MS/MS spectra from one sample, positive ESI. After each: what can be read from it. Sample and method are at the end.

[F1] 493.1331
m=127.0376 i=9 = C6H7O3+
m=175.0387 i=14 = C10H7O3+
m=203.0691 i=8 = C12H11O3+
m=227.0701 i=18 = C14H11O3+
m=231.0508 i=7
m=245.0801 i=100 = C14H13O4+
m=246.0838 i=11
m=273.0757 i=8 = C15H13O5+
m=287.0894 i=9 = C16H15O5+
m=493.1326 i=20 = C23H25O12+ (precursor)
Result: Ion formula C23H25O12+; adduct and structure open. Class: Coumarins and derivatives. Retention 175 s.

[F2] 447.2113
m=116.0524 i=2
m=119.0814 i=2
m=121.0637 i=10 = C8H9O+
m=134.0590 i=72 = C8H8NO+
m=135.0617 i=7
m=152.1054 i=10 = C9H14NO+
m=175.0390 i=2
m=285.1377 i=3
m=296.1107 i=8 = C14H18NO6+
m=447.2117 i=100 = C23H31N2O7+ (precursor)
Result: Ion C23H31N2O7+, likely [M+H]+ of C23H30N2O7; structure open. Class: Benzene and substituted derivatives. Retention 160 s.
Structure candidates for C23H30N2O7 [M+H]+, most likely first: 0.18 CNCCc1ccc(OC2OC(COC(=O)c3ccccc3NC)C(O)C(O)C2O)cc1 (in silico) | 0.82 other

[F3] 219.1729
m=95.0475 i=9 = C6H7O+
m=123.0797 i=10 = C8H11O+
m=125.0949 i=10 = C8H13O+
m=131.0852 i=12 = C10H11+
m=145.0964 i=10
m=159.1171 i=20 = C12H15+
m=161.1300 i=18 = C12H17+
m=201.1607 i=43 = C15H21+
m=202.1644 i=13
m=219.1721 i=100 = C15H23O+ (precursor)
Result: Ion formula C15H23O+; adduct and structure open. Retention 150 s.

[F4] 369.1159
m=81.0334 i=4
m=109.0266 i=3
m=119.0478 i=6 = C8H7O+
m=147.0430 i=11 = C9H7O2+
m=175.0374 i=35 = C10H7O3+
m=176.0414 i=5
m=207.0644 i=100 = C11H11O4+
m=208.0675 i=4
m=351.1061 i=16 = C17H19O8+
m=369.1175 i=24 = C17H21O9+ (precursor)
Result: Ion formula C17H21O9+; adduct and structure open. Class: Cinnamic acids and derivatives. Retention 169 s.

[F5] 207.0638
m=91.0526 i=5 = C7H7+
m=119.0478 i=14 = C8H7O+
m=132.0202 i=2
m=147.0428 i=13 = C9H7O2+
m=157.0380 i=4
m=164.0533 i=2
m=175.0366 i=41 = C10H7O3+
m=176.0384 i=6
m=179.0695 i=4 = C10H11O3+
m=207.0644 i=100 = C11H11O4+ (precursor)
Result: Ion formula C11H11O4+; adduct and structure open. Class: Cinnamic acids and derivatives. Retention 169 s.

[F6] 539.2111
m=147.0663 i=3
m=175.0381 i=77 = C10H7O3+
m=176.0417 i=11
m=189.0555 i=3
m=231.1004 i=100 = C14H15O3+
m=232.1040 i=11
m=323.1277 i=3
m=377.1590 i=4
m=393.1530 i=42 = C20H25O8+
m=394.1588 i=8
Result: Ion C26H35O12+, likely [M+H]+ of C26H34O12; structure open. Class: Coumarins and derivatives. Retention 174 s.
Structure candidates for C26H34O12 [M+H]+, most likely first: 0.18 CC(C)=CCc1c(OC2OC(COC3OC(C)C(O)C(O)C3O)C(O)C(O)C2O)ccc2ccc(=O)oc12 (in silico) | 0.82 other

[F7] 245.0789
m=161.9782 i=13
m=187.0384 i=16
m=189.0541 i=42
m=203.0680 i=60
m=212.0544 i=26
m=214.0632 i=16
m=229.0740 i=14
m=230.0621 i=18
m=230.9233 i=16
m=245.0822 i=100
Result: No annotation. Retention 203 s.

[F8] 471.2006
m=161.0582 i=21 = C10H9O2+
m=339.1953 i=4 = C22H27O3+
m=367.1917 i=8
m=407.1909 i=4
m=409.1949 i=4 = C25H29O5+
m=425.1941 i=49 = C25H29O6+
m=426.1962 i=14
m=427.2097 i=11 = C25H31O6+
m=428.2191 i=5
m=471.2004 i=100 = C26H31O8+ (precursor)
Result: [M+H]+ of C26H30O8. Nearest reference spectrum Limonin, CC1(C)OC2CC(=O)OCC23C1CC(=O)C1(C)C3CCC2(C)C(c3ccoc3)OC(=O)C3OC321; the fit is partial, so an isomer is as likely. Class: Lipids and lipid-like molecules > Prenol lipids. Retention 159 s.

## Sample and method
Organism: Citrus sinensis
MS platform: maXis 4G
Preparation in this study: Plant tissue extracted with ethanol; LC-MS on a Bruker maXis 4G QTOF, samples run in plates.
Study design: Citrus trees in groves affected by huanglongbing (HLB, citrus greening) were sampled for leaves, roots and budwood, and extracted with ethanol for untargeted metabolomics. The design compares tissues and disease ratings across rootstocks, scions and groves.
Material: Leaf
Strain: Valencia
Genotype: rootstock: Swingle
Hlb disease rating: 3
Dataset: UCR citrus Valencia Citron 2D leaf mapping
